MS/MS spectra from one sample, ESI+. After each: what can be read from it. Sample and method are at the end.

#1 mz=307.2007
307.201   7 precursor
247.180   18 C15H23N2O+ (C2H4O2 lost)
183.121   6
182.117   100 C10H16NO2+
164.107   10 C10H14NO+
126.091   7 C7H12NO+
122.096   38 C8H12N+
83.086   5 C6H11+
55.055   3
ID: Tentative composition C17H27N2O3+. RT = 246 s

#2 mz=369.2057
351.195   47 C23H27O3+ (H2O lost)
333.185   22 C23H25O2+ (2 H2O lost)
305.189   26 C22H25O+ (CH2O2 + H2O lost)
291.138   13 C20H19O2+ (C3H10O2 lost)
263.143   17 C19H19O+
255.138   13 C17H19O2+
249.127   16 C18H17O+
221.132   14 C17H17+
215.070   15 C13H11O3+
197.133   12 C15H17+
195.117   16 C15H15+
183.116   14 C14H15+
171.117   13 C13H15+
171.081   12 C12H11O+
159.117   16 C12H15+
157.101   16 C12H13+
147.117   15 C11H15+
145.101   12 C11H13+
143.086   11 C11H11+
135.117   29 C10H15+
133.101   17 C10H13+
119.086   17 C9H11+
107.086   18 C8H11+
105.070   13 C8H9+
95.049   100 C6H7O+
93.070   13 C7H9+
81.034   28 C5H5O+
67.055   16 C5H7+
ID: Ion formula C23H29O4+; adduct and structure open. RT = 246 s

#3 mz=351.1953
351.194   33 precursor
307.205   14 C22H27O+ (CO2 lost)
305.190   5 C22H25O+ (CH2O2 lost)
295.132   6 C19H19O3+ (C4H8 lost)
228.183   8
227.179   100 C17H23+
226.171   12 C17H22+•
225.164   10 C17H21+
211.148   9 C16H19+
199.148   4 C15H19+
197.133   4 C15H17+
185.132   20 C14H17+
183.117   7 C14H15+
171.117   12 C13H15+
169.101   6 C13H13+
157.101   9 C12H13+
145.101   5 C11H13+
145.065   4 C10H9O+
143.085   11 C11H11+
133.101   5 C10H13+
119.086   5 C9H11+
107.085   4 C8H11+
105.070   4 C8H9+
95.087   4
95.050   13
95.013   4
93.070   4 C7H9+
81.035   6
ID: Ion formula C23H27O3+; adduct and structure open. This ion alone may not settle the call. RT = 246 s

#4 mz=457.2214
457.221   15 precursor
439.212   5 C26H31O6+ (H2O lost)
421.200   5 C26H29O5+ (2 H2O lost)
379.191   4 C24H27O4+ (C2H6O3 lost)
351.195   5 C23H27O3+
349.181   3
333.184   3
257.154   6 C17H21O2+
229.085   3
227.180   4 C17H23+
199.112   4 C14H15O+
197.096   4 C14H13O+
185.096   6 C13H13O+
171.080   5 C12H11O+
169.100   4
159.116   3
159.081   3
157.101   4
145.101   4 C11H13+
145.065   4
143.085   3
121.101   5 C9H13+
119.086   4
109.065   4 C7H9O+
107.086   4 C8H11+
95.049   100 C6H7O+
81.034   11 C5H5O+
67.055   11 C5H7+
ID: Ion formula C26H33O7+; adduct and structure open. RT = 246 s

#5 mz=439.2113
439.209   60 precursor
421.202   20 C26H29O5+ (H2O lost)
403.192   10
379.190   25 C24H27O4+ (C2H4O2 lost)
361.180   17 C24H25O3+ (C2H6O3 lost)
351.195   9 C23H27O3+ (C3H4O3 lost)
333.185   12 C23H25O2+
211.112   9 C15H15O+
195.117   9 C15H15+
185.096   27 C13H13O+
173.096   10 C12H13O+
171.080   11 C12H11O+
169.101   9 C13H13+
159.081   9 C11H11O+
157.101   10 C12H13+
149.096   15 C10H13O+
145.101   10 C11H13+
145.065   9 C10H9O+
133.101   12 C10H13+
121.101   11 C9H13+
119.085   11 C9H11+
109.065   9 C7H9O+
105.070   11 C8H9+
95.049   100 C6H7O+
93.070   12 C7H9+
81.070   9 C6H9+
81.034   16 C5H5O+
67.055   14 C5H7+
ID: Ion formula C26H31O6+; adduct and structure open. RT = 247 s

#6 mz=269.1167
269.117   72 precursor
252.109   4
251.106   45 C17H15O2+ (H2O lost)
227.106   3
223.111   3
209.096   3
176.079   5
175.075   100 C11H11O2+ (C6H6O lost)
162.068   2
159.117   3
149.132   5
147.080   4
133.065   5 C9H9O+
121.101   3
121.065   9 C8H9O+
107.085   3
107.049   7 C7H7O+
93.070   6 C7H9+
91.054   2
83.086   2
81.070   8 C6H9+
79.054   3
67.055   5 C5H7+
ID: Ion formula C17H17O3+; adduct and structure open. RT = 247 s

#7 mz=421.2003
421.202   100 precursor
403.190   10 C26H27O4+ (H2O lost)
393.207   5 C25H29O4+ (CO lost)
377.210   11 C25H29O3+ (CO2 lost)
375.195   10 C25H27O3+ (CH2O2 lost)
362.186   12
361.180   48 C24H25O3+ (C2H4O2 lost)
359.165   6 C24H23O3+ (C2H6O2 lost)
318.198   6 C23H26O+•
315.173   7 C23H23O+
307.132   10 C20H19O3+
303.174   7 C22H23O+
296.147   7
295.143   19
263.143   7 C19H19O+
261.128   5 C19H17O+
237.164   19 C18H21+
223.149   9 C17H19+
211.112   7 C15H15O+
195.117   10 C15H15+
183.117   6 C14H15+
181.101   6 C14H13+
145.101   7 C11H13+
119.085   10 C9H11+
107.085   8 C8H11+
95.049   27 C6H7O+
83.086   6 C6H11+
81.034   6 C5H5O+
ID: Ion formula C26H29O5+; adduct and structure open. RT = 247 s

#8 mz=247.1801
247.182   33 precursor
229.158   3
187.148   3
145.101   4 C11H13+
131.085   3
126.091   14 C7H12NO+
124.087   6
123.100   6
122.096   100 C8H12N+
121.088   9
119.086   3
107.073   2
105.070   3
95.085   2
83.086   13 C6H11+
55.055   6 C4H7+
ID: Ion formula C15H23N2O+; adduct and structure open. RT = 247 s

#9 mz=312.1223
312.123   4 precursor
207.085   3
206.081   55 C11H12NO3+
188.070   25 C11H10NO2+
170.060   3 C11H8NO+
160.076   26 C10H10NO+
146.060   8 C9H8NO+
145.102   2
144.080   2 C10H10N+
130.065   9 C9H8N+
125.096   3
118.065   10 C8H8N+
108.052   3
107.049   100 C7H7O+
ID: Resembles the [M+H]+ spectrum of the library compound (O=C(O)C(Cc1c[nH]c2ccccc12)NCc1ccccc1O, m/z 311.1390); the precursor differs by +O -HN. So [M+H]+ of C18H17NO4. Treat the relationship as a lead only. RT = 247 s

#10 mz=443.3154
301.153   8
273.221   100 C19H29O+
261.159   8
255.211   45 C19H27+
173.132   9 C13H17+
163.112   8 C11H15O+
161.132   81 C12H17+
159.117   19 C12H15+
149.096   54 C10H13O+
147.117   19 C11H15+
145.101   15 C11H13+
138.091   6
135.117   9 C10H15+
135.080   82 C9H11O+
126.091   8
125.096   8 C8H13O+
123.080   8 C8H11O+
121.101   15 C9H13+
119.086   18 C9H11+
109.102   6 C8H13+
107.086   26 C8H11+
105.070   7 C8H9+
95.086   15 C7H11+
93.070   14 C7H9+
83.086   7 C6H11+
83.049   6 C5H7O+
81.070   16 C6H9+
55.055   7 C4H7+
ID: Ion formula C28H43O4+; adduct and structure open. RT = 249 s

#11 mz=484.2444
360.163   9
359.197   11 C20H27N2O4+
359.160   100 C19H23N2O5+
341.151   2
332.168   3
331.165   27 C18H23N2O4+
317.114   3
313.154   2
303.169   12 C17H23N2O3+
299.138   3
291.170   3
287.139   5 C16H19N2O3+
271.144   9 C16H19N2O2+
194.081   7 C10H12NO3+
182.081   4
180.102   30 C10H14NO2+
166.086   18 C9H12NO2+
164.070   6 C9H10NO2+
152.071   14 C8H10NO2+
124.076   4 C7H10NO+
110.060   3
83.086   3
ID: C26H34N3O6+; most likely C26H33N3O6 as [M+H]+. No structure assigned. Likely class: Tetrapyrroles and derivatives. RT = 250 s

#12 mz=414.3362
414.337   100 precursor
396.328   1
290.102   1
273.220   3 C19H29O+
255.210   3 C19H27+
161.133   4 C12H17+
159.117   1
151.112   1
147.117   1
145.101   1
133.101   1
131.085   1
126.091   1
125.096   1 C8H13O+
124.112   3 C8H14N+
119.085   1 C9H11+
113.079   1
112.076   33 C6H10NO+
109.101   1 C8H13+
107.085   1
95.085   2 C7H11+
84.081   8 C5H10N+
81.070   1
55.055   1
ID: Ion formula C27H44NO2+; adduct and structure open. RT = 251 s

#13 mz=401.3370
401.338   100 precursor
384.309   9 C22H42NO4+ (NH3 lost)
383.329   20
366.300   26 C22H40NO3+ (H2O + NH3 lost)
365.317   11 C22H41N2O2+ (2 H2O lost)
348.290   12 C22H38NO2+ (2 H2O + NH3 lost)
267.231   7 C17H31O2+
242.175   4 C13H24NO3+
147.117   3 C11H15+
135.116   4 C10H15+
133.101   4 C10H13+
123.117   3 C9H15+
121.101   3 C9H13+
119.085   4 C9H11+
109.101   10 C8H13+
107.086   4 C8H11+
98.060   6 C5H8NO+
95.085   13 C7H11+
93.070   4 C7H9+
89.107   3 C4H13N2+
83.086   5 C6H11+
81.070   8 C6H9+
73.065   7 C4H9O+
72.081   63 C4H10N+
70.065   6 C4H8N+
69.070   4 C5H9+
67.055   6 C5H7+
55.055   6 C4H7+
ID: C22H45N2O4+; most likely C22H44N2O4 as [M+H]+. No structure assigned. RT = 251 s

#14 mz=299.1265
285.158   6
281.225   3
281.117   14 C18H17O3+ (H2O lost)
271.143   13
270.135   5
269.128   5
263.106   22 C18H15O2+ (2 H2O lost)
248.083   4
245.096   9 C18H13O+ (3 H2O lost)
241.170   4
240.161   4
239.154   4
235.112   7 C17H15O+ (CH2O2 + H2O lost)
227.155   5
226.146   5
225.139   14
164.070   23
161.059   3 C10H9O2+
159.081   5 C11H11O+
149.060   8 C9H9O2+
145.065   7 C10H9O+
136.112   9
136.076   17
134.068   3
133.065   100 C9H9O+
121.064   5 C8H9O+
107.049   72 C7H7O+
105.070   6 C8H9+
ID: C18H18O4, [M+H]+: Enterolactone or an isomer (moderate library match). O=C1OCC(Cc2cccc(O)c2)C1Cc1cccc(O)c1. (Lignans, neolignans and related compounds / Furanoid lignans). RT = 256 s

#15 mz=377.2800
377.279   28 precursor
359.269   100 C22H35N2O2+ (H2O lost)
342.242   45 C22H32NO2+ (H2O + NH3 lost)
288.195   11 C18H26NO2+ (C4H11NO lost)
271.169   16
253.160   14
243.174   15 C17H23O+
225.164   11
215.107   11
201.090   13 C13H13O2+
161.096   11 C11H13O+
151.075   13 C9H11O2+
149.096   10 C10H13O+
147.081   14 C10H11O+
133.101   25 C10H13+
127.112   11 C8H15O+
125.096   21 C8H13O+
121.101   29 C9H13+
109.101   16 C8H13+
107.085   28 C8H11+
105.070   12 C8H9+
95.085   16 C7H11+
93.070   24 C7H9+
81.070   14 C6H9+
79.054   14 C6H7+
72.081   74 C4H10N+
71.049   10 C4H7O+
67.055   19 C5H7+
ID: C22H37N2O3+; most likely C22H36N2O3 as [M+H]+. No structure assigned. RT = 256 s

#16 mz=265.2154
265.216   59 precursor
247.206   16 C17H27O+ (H2O lost)
229.194   13 C17H25+ (2 H2O lost)
205.086   18
191.107   13
173.096   8
147.117   19 C11H15+
145.101   9 C11H13+
135.117   20 C10H15+
133.101   18 C10H13+
131.085   13 C10H11+
123.117   27 C9H15+
121.101   41 C9H13+
119.085   15 C9H11+
109.101   62 C8H13+
107.086   28 C8H11+
105.070   15 C8H9+
97.101   9 C7H13+
97.065   9 C6H9O+
95.086   100 C7H11+
93.070   41 C7H9+
91.054   20 C7H7+
83.086   15 C6H11+
81.070   88 C6H9+
79.054   20 C6H7+
69.070   23 C5H9+
67.055   51 C5H7+
55.055   9 C4H7+
ID: Ion formula C17H29O2+; adduct and structure open. Likely class: Fatty Acyls. RT = 257 s

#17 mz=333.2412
333.243   100 precursor
315.232   17 C21H31O2+ (H2O lost)
315.195   12
297.222   9 C21H29O+ (2 H2O lost)
255.210   5 C19H27+ (C2H6O3 lost)
251.163   5
189.127   13 C13H17O+
173.132   4 C13H17+
163.112   8 C11H15O+
161.096   5 C11H13O+
159.117   18 C12H15+
149.133   25 C11H17+
147.117   9 C11H15+
145.101   5 C11H13+
135.117   11 C10H15+
135.081   4 C9H11O+
133.101   11 C10H13+
131.086   5 C10H11+
121.101   13 C9H13+
119.086   16 C9H11+
109.101   8 C8H13+
107.086   19 C8H11+
105.070   9 C8H9+
95.085   16 C7H11+
93.070   12 C7H9+
83.086   5 C6H11+
81.070   14 C6H9+
67.055   8 C5H7+
ID: C21H33O3+; most likely C21H32O3 as [M+H]+. No structure assigned. Likely class: Steroids and steroid derivatives. RT = 259 s.
Chance of each structure for C21H32O3 [M+H]+: 0.30 Alfaxalone, CC(=O)C1CCC2C3CCC4CC(O)CCC4(C)C3C(=O)CC12C | 0.13 CC(=O)C1=CCC2C3CCC4CC(O)C(O)CC4(C)C3CCC12C | 0.12 21-Hydroxypregnenolone, CC12CCC(O)CC1=CCC1C2CCC2(C)C(C(=O)CO)CCC12 | 0.08 CC(=O)C1CCC2C3CC(O)=C4CC(O)CCC4(C)C3CCC12C | 0.37 none of these

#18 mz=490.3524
490.355   56 precursor
472.346   6
431.339   14 C27H45NO3+•
430.332   100 C27H44NO3+ (C2H4O2 lost)
412.321   27 C27H42NO2+ (C2H6O3 lost)
383.297   28
273.221   50 C19H29O+
255.211   18 C19H27+
180.103   7 C10H14NO2+
178.123   6 C11H16NO+
163.111   8 C11H15O+
161.133   30 C12H17+
161.097   16 C11H13O+
159.117   6 C12H15+
149.096   13 C10H13O+
147.117   14 C11H15+
145.101   6 C11H13+
135.081   7 C9H11O+
125.096   5 C8H13O+
121.101   7 C9H13+
121.065   9 C8H9O+
119.085   7 C9H11+
107.085   18 C8H11+
105.070   5 C8H9+
100.076   14 C5H10NO+
95.085   17 C7H11+
93.070   8 C7H9+
70.066   24 C4H8N+
ID: Ion formula C29H48NO5+; adduct and structure open. Likely class: Steroids and steroid derivatives. RT = 261 s

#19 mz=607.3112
316.054   2
315.049   23 C16H11O7+
302.158   3
301.154   33 C17H21N2O3+
293.185   4
291.170   23 C16H23N2O3+
273.158   8
180.102   15 C10H14NO2+
168.102   12 C9H14NO2+
167.090   3
166.086   100 C9H12NO2+
148.076   25 C9H10NO+
136.112   2
ID: Ion formula C33H43N4O7+; adduct and structure open. Likely class: Tetrapyrroles and derivatives. RT = 265 s

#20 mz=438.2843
438.285   25 precursor
421.276   6
420.274   38 C24H38NO5+ (H2O lost)
402.264   5 C24H36NO4+ (2 H2O lost)
384.254   4 C24H34NO3+ (3 H2O lost)
293.211   6 C18H29O3+
275.200   4 C18H27O2+
264.159   16 C15H22NO3+
246.149   3
180.102   6 C10H14NO2+
149.096   4
145.101   3
130.065   7 C9H8N+
125.096   4
122.060   5 C7H8NO+
121.101   4
111.063   4
110.060   100 C6H8NO+
109.101   6 C8H13+
107.085   4
97.101   3
95.085   4 C7H11+
93.070   4 C7H9+
83.086   4
81.070   6 C6H9+
67.054   2
ID: Ion formula C24H40NO6+; adduct and structure open. RT = 266 s

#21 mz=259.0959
259.096   7 precursor
241.086   4
213.091   8 C14H13O2+ (CH2O2 lost)
165.055   20 C9H9O3+ (C6H6O lost)
150.063   4
149.060   100 C9H9O2+
147.044   2
137.060   15 C8H9O2+
122.068   2
121.065   59 C8H9O+
119.049   6 C8H7O+
93.070   3
ID: [M+H]+ of C15H14O4: O-Desmethylangolensin, CC(C(=O)c1ccc(O)cc1O)c1ccc(O)cc1. Likely class: Stilbenes. RT = 266 s.
Chance of each structure for C15H14O4 [M+H]+: 0.97 O-Desmethylangolensin, CC(C(=O)c1ccc(O)cc1O)c1ccc(O)cc1 | 0.03 none of these

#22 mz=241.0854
241.085   91 precursor
234.270   3
214.093   4
213.091   100 C14H13O2+ (CO lost)
199.147   5
195.081   4
185.132   5
171.118   7
171.081   5 C12H11O+ (C3H2O2 lost)
163.172   4
157.101   14 C12H13+ (C3O3 lost)
147.044   27 C9H7O2+ (C6H6O lost)
139.112   4
131.085   4
131.049   18 C9H7O+
121.101   5
119.049   6 C8H7O+
107.085   4
95.085   5
93.070   7 C7H9+
91.915   3
91.054   3
69.070   5
67.054   3
53.948   3
ID: Ion formula C15H13O3+; adduct and structure open. RT = 267 s

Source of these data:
Sample origin: Homo sapiens
Instrument: Q Exactive
Time: visit 2
Extract: ethanol-water (9:1)
Method: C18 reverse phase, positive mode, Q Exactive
Material: stool
Treatment: baseline (normal sleep)
Study: ONR Primary - Stool
Repository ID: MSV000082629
